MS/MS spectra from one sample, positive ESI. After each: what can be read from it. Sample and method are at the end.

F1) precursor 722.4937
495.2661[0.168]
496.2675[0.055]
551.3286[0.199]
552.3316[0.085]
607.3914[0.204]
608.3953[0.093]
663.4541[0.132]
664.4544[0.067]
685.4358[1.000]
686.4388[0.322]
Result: No annotation. Observed at 708 s.

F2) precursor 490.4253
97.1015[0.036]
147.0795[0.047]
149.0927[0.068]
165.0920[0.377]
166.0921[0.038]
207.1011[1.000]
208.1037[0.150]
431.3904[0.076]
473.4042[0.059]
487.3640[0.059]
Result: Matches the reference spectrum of alpha-TOCHOPHERYL ACETATE. Formula C31H52O3, ion [M+NH4]+, structure CC(=O)Oc1c(C)c(C)c2c(c1C)CCC(C)(CCCC(C)CCCC(C)CCCC(C)C)O2. The spectrum does not place double bonds or branches. Observed at 687 s.
Assigned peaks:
  m/z 207.1011 C12H15O3+
  m/z 147.0795 C10H11O+
  m/z 97.1015 C7H13+

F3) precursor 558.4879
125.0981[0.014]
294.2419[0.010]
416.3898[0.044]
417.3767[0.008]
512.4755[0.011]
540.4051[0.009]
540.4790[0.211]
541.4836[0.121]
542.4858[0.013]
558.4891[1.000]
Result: The ion is C36H64NO3+. Observed at 712 s.
Assigned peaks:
  m/z 558.4891 C36H64NO3+ (precursor)
  m/z 541.4836 C36H63NO2+•
  m/z 540.4790 C36H62NO2+ (loss of H2O)
  m/z 416.3898 C28H50NO+ (loss of C8H14O2)
  m/z 294.2419 C18H32NO2+

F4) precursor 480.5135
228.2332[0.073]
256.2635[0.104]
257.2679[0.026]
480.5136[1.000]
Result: The ion is C32H66NO+. Observed at 782 s.
Assigned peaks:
  m/z 480.5136 C32H66NO+ (precursor)
  m/z 256.2635 C16H34NO+

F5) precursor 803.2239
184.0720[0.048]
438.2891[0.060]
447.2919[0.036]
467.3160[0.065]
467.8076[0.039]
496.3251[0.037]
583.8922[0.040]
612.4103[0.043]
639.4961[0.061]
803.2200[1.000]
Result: No annotation. Observed at 693 s.

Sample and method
Source given for the study: food metagenome
MS platform: maXis
Preparation in this study: Ethanol extraction of food samples; C18 reversed-phase UHPLC, Bruker maXis Impact QTOF, positive-mode data-dependent LC-MS/MS.
Study design: Grain, plant, animal-feed and complex food samples from the Global FoodOmics project were profiled by untargeted LC-MS/MS. The design is a survey of many different foods with no intervention.
Extract: ethanol
Material: Grain_mixtures_zoo_foods_other_plant
Food description: mazuri flamingo breeder diet 39
Method: C18 RP-UHPLC, positive mode LC-MS/MS, Bruker maXis Impact
Study: GFOP - Food - Plate22 grain complex
Accession: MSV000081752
